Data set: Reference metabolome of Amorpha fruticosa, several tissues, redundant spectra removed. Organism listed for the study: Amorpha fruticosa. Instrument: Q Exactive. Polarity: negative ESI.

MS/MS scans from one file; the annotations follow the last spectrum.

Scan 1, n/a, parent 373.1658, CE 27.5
108.022 44 C6H4O2-•
123.045 23 C7H7O2-
152.011 2
167.035 100 C8H7O4-
168.038 5
Scan 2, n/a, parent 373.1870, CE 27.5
59.014 100 C2H3O2-
71.014 13 C3H3O2-
73.030 5 C3H5O2-
83.014 3
85.030 6 C4H5O2-
87.009 2
89.025 4 C3H5O3-
101.025 9 C4H5O3-
113.025 6 C5H5O3-
131.035 2
161.046 6 C6H9O5-
221.067 6 C8H13O7-
331.177 3
Scan 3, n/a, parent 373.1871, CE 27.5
57.035 3 C3H5O-
59.014 100 C2H3O2-
71.014 20 C3H3O2-
73.030 20
83.014 6 C4H3O2-
85.030 5 C4H5O2-
89.024 8 C3H5O3-
101.024 22 C4H5O3-
113.025 10 C5H5O3-
131.035 2
161.046 5
168.030 4
169.034 4
243.124 3
313.109 2
Scan 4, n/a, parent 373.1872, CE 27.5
59.014 100 C2H3O2-
71.014 20 C3H3O2-
73.030 17 C3H5O2-
83.014 4
85.030 8 C4H5O2-
89.024 9 C3H5O3-
101.025 18 C4H5O3-
113.025 9 C5H5O3-
119.035 5 C4H7O4-
152.072 2
161.046 3
341.114 3
Scan 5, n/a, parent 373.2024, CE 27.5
59.014 62 C2H3O2-
81.035 22 C5H5O-
85.066 14 C5H9O-
95.014 11 C5H3O2-
96.960 16
107.050 13 C7H7O-
111.009 19 C5H3O3-
111.045 38 C6H7O2-
135.045 49 C8H7O2-
165.019 22 C8H5O4-
187.077 15 C12H11O2-
225.092 10 C15H13O2-
226.100 57 C15H14O2-•
241.124 93 C16H17O2-
293.157 9
297.186 100 C20H25O2-
298.189 12
311.166 12 C20H23O3-
313.071 11
329.178 10
329.212 42 C21H29O3-
373.204 20 precursor
Scan 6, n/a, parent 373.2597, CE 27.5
57.035 3 C3H5O-
59.014 5 C2H3O2-
71.014 1 C3H3O2-
73.030 1 C3H5O2-
111.082 1 C7H11O-
123.081 1 C8H11O-
125.097 3 C8H13O-
127.113 3 C8H15O-
132.046 1
137.097 2 C9H13O-
153.092 1 C9H13O2-
155.108 2 C9H15O2-
171.103 10 C9H15O3-
172.107 1
206.046 1
211.076 1
229.145 1 C12H21O4-
341.113 1
343.130 1
355.249 2 C20H35O5-
371.245 1
373.260 100 precursor
Scan 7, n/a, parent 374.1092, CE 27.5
59.014 29 C2H3O2-
71.014 19 C3H3O2-
72.993 6 C2HO3-
73.030 5 C3H5O2-
75.009 15 C2H3O3-
80.051 71 C5H6N-
85.030 15 C4H5O2-
87.009 5 C3H3O3-
89.025 6 C3H5O3-
99.009 9 C4H3O3-
101.025 4 C4H5O3-
113.025 16 C5H5O3-
124.041 100 C6H6NO2-
125.044 4
139.004 3
198.077 4 C9H12NO4-
227.129 7 C12H19O4-
243.124 8 C12H19O5-
249.062 24 C9H13O8-
267.072 8 C9H15O9-
356.099 4
374.109 84 precursor
Scan 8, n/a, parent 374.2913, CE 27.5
59.014 100 C2H3O2-
174.992 3
217.003 13
315.124 2
316.127 2
339.124 2
Scan 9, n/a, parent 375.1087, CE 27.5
108.022 43 C6H4O2-•
123.009 3
123.045 100 C7H7O2-
124.049 5
151.004 25
166.027 45 C8H6O4-•
167.035 6 C8H7O4-
181.051 33 C9H9O4-
182.054 2
Scan 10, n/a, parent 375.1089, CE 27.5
59.014 100 C2H3O2-
71.014 3
73.029 3
85.030 4
88.988 3
123.009 2
134.037 3
139.004 4
183.140 4
223.040 3
224.048 10 C14H8O3-•
225.052 3
227.130 4
240.043 10
255.067 7 C15H11O4-
268.038 25 C15H8O5-•
269.084 3
283.062 28 C16H11O5-
284.065 5
285.041 6 C15H9O6-
329.233 3
357.267 8
Scan 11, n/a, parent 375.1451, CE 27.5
71.014 4
122.037 15 C7H6O2-•
171.082 6 C12H11O-
213.092 100 C14H13O2-
214.096 9
Scan 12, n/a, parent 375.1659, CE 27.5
55.019 5 C3H3O-
57.034 4 C3H5O-
59.014 76 C2H3O2-
71.014 49 C3H3O2-
73.030 10 C3H5O2-
83.014 8 C4H3O2-
85.030 21 C4H5O2-
87.009 4 C3H3O3-
89.025 38 C3H5O3-
95.014 5 C5H3O2-
99.009 4
101.025 43 C4H5O3-
113.025 20 C5H5O3-
119.035 19 C4H7O4-
161.045 5 C6H9O5-
177.092 8 C11H13O2-
179.057 6 C6H11O6-
212.083 6
227.129 11
255.089 24
357.156 25 C17H25O8-
375.166 100 precursor
Scan 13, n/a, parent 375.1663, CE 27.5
55.019 12 C3H3O-
57.034 4 C3H5O-
59.014 43 C2H3O2-
71.014 18 C3H3O2-
73.030 8 C3H5O2-
75.009 27 C2H3O3-
85.029 8 C4H5O2-
89.024 14 C3H5O3-
101.025 11 C4H5O3-
113.025 7 C5H5O3-
119.035 5 C4H7O4-
129.020 8 C5H5O4-
147.030 9 C5H7O5-
165.041 55 C5H9O6-
165.129 26 C11H17O-
183.139 100 C11H19O2-
184.143 5
195.139 6 C12H19O2-
213.149 3
227.129 92 C12H19O4-
228.132 8
375.164 20 precursor
Scan 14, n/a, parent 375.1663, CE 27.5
57.034 3
59.014 33 C2H3O2-
73.030 4 C3H5O2-
101.025 2
139.113 30 C9H15O-
181.124 14 C11H17O2-
183.103 31 C10H15O3-
184.106 3
199.134 4
225.114 8 C12H17O4-
243.124 100 C12H19O5-
244.127 8
245.176 4
343.120 3
375.166 20 precursor
Scan 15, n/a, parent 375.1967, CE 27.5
136.017 2 C7H4O3-•
143.050 1 C10H7O-
145.030 2 C9H5O2-
159.045 5 C10H7O2-
173.061 2 C11H9O2-
174.069 1 C11H10O2-•
175.041 1 C10H7O3-
185.061 1 C12H9O2-
187.040 7 C11H7O3-
190.064 4 C11H10O3-•
201.056 5 C12H9O3-
202.064 3 C12H10O3-•
227.144 1 C16H19O-
251.071 9 C16H11O3-
252.076 2
261.128 1 C19H17O-
263.072 3 C17H11O3-
264.076 1
271.134 1 C17H19O3-
291.102 3
305.118 2 C20H17O3-
375.197 100 precursor
Scan 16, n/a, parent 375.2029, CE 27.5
57.035 5 C3H5O-
59.014 100 C2H3O2-
60.017 2
71.014 7 C3H3O2-
73.030 4 C3H5O2-
85.030 5 C4H5O2-
89.025 2
101.025 5 C4H5O3-
113.024 4 C5H5O3-
161.046 2
199.134 2
243.124 3
243.160 2
333.191 4
Scan 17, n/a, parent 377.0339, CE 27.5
132.022 3
161.025 2
195.045 5 C13H7O2-
211.039 3
239.035 27
240.038 2
254.059 19 C15H10O4-•
267.030 11
282.054 81 C16H10O5-•
283.057 9
297.077 100 C17H13O5-
298.081 11
306.089 4
333.077 3
334.085 4
345.077 2
361.072 6
362.080 8
377.033 10 precursor
Scan 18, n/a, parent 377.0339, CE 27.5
211.041 3
223.040 3
239.035 20
240.039 2
267.030 39
268.033 4
282.053 100 C16H10O5-•
283.057 10
297.077 79 C17H13O5-
298.080 10
377.033 10 precursor
Scan 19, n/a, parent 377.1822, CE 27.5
59.014 77 C2H3O2-
71.014 30 C3H3O2-
73.030 20 C3H5O2-
83.014 5 C4H3O2-
85.029 9 C4H5O2-
87.009 3
88.040 8
89.025 12 C3H5O3-
101.025 24 C4H5O3-
113.025 9 C5H5O3-
115.004 4 C4H3O4-
119.035 5 C4H7O4-
125.025 6 C6H5O3-
132.030 29
155.108 20 C9H15O2-
173.118 12 C9H17O3-
245.176 3
281.054 5
317.161 9 C15H25O7-
335.172 46 C15H27O8-
336.174 4
377.182 100 precursor
Scan 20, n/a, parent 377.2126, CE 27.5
61.988 2
96.961 1
99.926 5
107.050 2 C7H7O-
115.921 2
116.929 7
135.045 2 C8H7O2-
189.092 2 C12H13O2-
215.072 1
217.087 12 C13H13O3-
225.092 3 C15H13O2-
226.099 1
253.087 38 C16H13O3-
254.090 4
265.087 11 C17H13O3-
266.092 2
277.218 3
293.119 3 C19H17O3-
307.134 4 C20H19O3-
349.217 3 C24H29O2-
375.198 1
377.212 100 precursor
Scan 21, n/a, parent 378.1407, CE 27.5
59.014 3
71.014 6 C3H3O2-
83.050 4
87.009 3
99.009 5 C4H3O3-
111.069 3
112.988 8 C4HO4-
126.093 26 C7H12NO-
142.999 38 C5H3O5-
170.082 2
172.099 5 C8H14NO3-
173.009 13 C6H5O6-
204.124 100 C9H18NO4-
205.127 6
319.084 3
Scan 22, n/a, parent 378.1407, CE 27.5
59.014 3
71.014 6 C3H3O2-
83.050 4
87.009 3
99.009 5 C4H3O3-
111.069 3
112.988 8 C4HO4-
126.093 26 C7H12NO-
142.999 38 C5H3O5-
170.082 2
172.099 5 C8H14NO3-
173.009 13 C6H5O6-
204.124 100 C9H18NO4-
205.127 6
319.084 3
Scan 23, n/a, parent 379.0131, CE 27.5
59.014 4
227.036 3
255.030 3
256.037 3
283.026 3
284.033 88 C15H8O6-•
285.036 8
299.056 100 C16H11O6-
300.060 12
379.013 13 precursor
Scan 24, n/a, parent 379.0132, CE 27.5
148.016 2
227.035 3
255.030 4
256.037 2
283.025 3
284.033 69 C15H8O6-•
285.036 7
299.056 100 C16H11O6-
300.059 12
379.013 10 precursor
Scan 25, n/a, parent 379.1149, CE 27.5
59.014 17 C2H3O2-
71.014 4 C3H3O2-
82.030 10 C4H4NO-
83.014 4
136.041 9 C7H6NO2-
152.035 6 C7H6NO3-
201.067 8 C11H9N2O2-
212.056 6 C9H10NO5-
228.054 4
229.062 3
242.085 6
243.077 10 C13H11N2O3-
247.072 3
257.092 3
269.057 6 C14H9N2O4-
270.065 18 C14H10N2O4-•
285.088 100 C15H13N2O4-
286.091 11
287.068 8 C14H11N2O5-
317.114 30 C16H17N2O5-
318.118 4
379.114 7 precursor

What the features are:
1 (373.1658): Ion C21H25O6-, likely [M-H]- of C21H26O6; structure open. (p = 0.97)
2 (373.1870): Ion C18H29O8-, likely [M-H]- of C18H30O8; structure open. (p = 0.96)
3 (373.1871): C18H30O8, [M-H]-: 2-[2-[(Z)-pent-2-enyl]-3-[3,4,5-trihydroxy-6-(hydroxymethyl)oxan-2-yl]oxycyclopentyl]acetic acid or an isomer (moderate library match). CCC=CCC1C(CC(=O)O)CCC1OC1OC(CO)C(O)C(O)C1O. Class: Fatty Acyls.
4 (373.1872): Ion C18H29O8-, likely [M-H]- of C18H30O8; structure open. (p = 0.95)
5 (373.2024): Ion C22H29O5-, likely [M-H]- of C22H30O5; structure open. (p = 0.91)
6 (373.2597): Ion C20H37O6-, likely [M-H]- of C20H38O6; structure open. (p = 0.97)
7 (374.1092): Best ion formula, uncertain: C15H20NO10-. (p = 0.83)
8 (374.2913): Composition C20H40NO5-; not identified further.
9 (375.1087): Composition C19H19O8-; not identified further. Likely class: Benzene and substituted derivatives.
10 (375.1089): Composition C19H19O8-; not identified further. (p = 0.91)
11 (375.1451): Ion C20H23O7-, likely [M-H]- of C20H24O7; structure open. Likely class: Stilbenes.
Candidates for C20H24O7 [M-H]-, with the chance of each: OCC1OC(Oc2cc(O)cc(CCc3ccccc3)c2)C(O)C(O)C1O (in silico), p=0.12; not listed, p=0.88
12 (375.1659): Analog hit: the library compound | CC1=C(COC2OC(CO)C(O)C(O)C2O)C(C(CO)C(=O)O)CC1 | [M-H]- | delta +14.0157 | +CH2. Likely C17H28O9, observed as [M-H]-. Likely change: one more CH2 (methylated form or homolog). The formula is firmer than the structure.
13 (375.1663): Ion C17H27O9-, likely [M-H]- of C17H28O9; structure open.
14 (375.1663): Composition C17H27O9-; not identified further.
15 (375.1967): Ion C25H27O3-, likely [M-H]- of C25H28O3; structure open. (p = 0.98).
Candidates for C25H28O3 [M-H]-, with the chance of each: CC(C)=CCCC(C)=CCc1c(O)ccc(C(=O)C=Cc2ccccc2)c1O, p=0.16; CC(C)=CCCC(C)=CCc1cc2c(cc1O)OC(c1ccccc1)CC2=O, p=0.06; not listed, p=0.78
16 (375.2029): Composition C18H31O8-; not identified further.
17 (377.0339): Ion C17H13O8S-, likely [M-H]- of C17H14O8S; structure open.
18 (377.0339): Ion C17H13O8S-, likely [M-H]- of C17H14O8S; structure open.
19 (377.1822): Composition C17H29O9-; not identified further. Likely class: Fatty Acyls.
20 (377.2126): Ion C25H29O3-, likely [M-H]- of C25H30O3; structure open. Likely class: Stilbenes. (p = 0.83).
Candidates for C25H30O3 [M-H]-, with the chance of each: COc1ccc(C=Cc2cc(O)c(CC=C(C)CCC=C(C)C)c(O)c2)cc1, p=0.19; CC(C)=CCOc1cc(O)cc(C=Cc2ccc(O)c(C)c2)c1CC=C(C)C, p=0.11; CC(C)=CCCC(C)=CCc1c(O)cc(C=Cc2ccc(C)cc2O)cc1O, p=0.06; CC(C)=CCc1c(O)cc(O)c(CC=C(C)C)c1C=Cc1ccc(O)c(C)c1, p=0.04; not listed, p=0.60
21 (378.1407): Best ion formula, uncertain: C15H24NO10-. (p = 0.51)
22 (378.1407): Best ion formula, uncertain: C15H24NO10-.
23 (379.0131): Ion C16H11O9S-, likely [M-H]- of C16H12O9S; structure open. Likely class: Flavonoids. (p = 0.95).
Candidates for C16H12O9S [M-H]-, with the chance of each: COc1c(-c2ccc(O)cc2)oc2cc(OS(=O)(=O)O)cc(O)c2c1=O (in silico), p=0.13; not listed, p=0.87
24 (379.0132): Ion C16H11O9S-, likely [M-H]- of C16H12O9S; structure open. Likely class: Flavonoids.
Candidates for C16H12O9S [M-H]-, with the chance of each: COc1c(-c2ccc(O)cc2)oc2cc(OS(=O)(=O)O)cc(O)c2c1=O (in silico), p=0.13; not listed, p=0.87
25 (379.1149): Ion C17H19N2O8-, likely [M-H]- of C17H20N2O8; structure open.
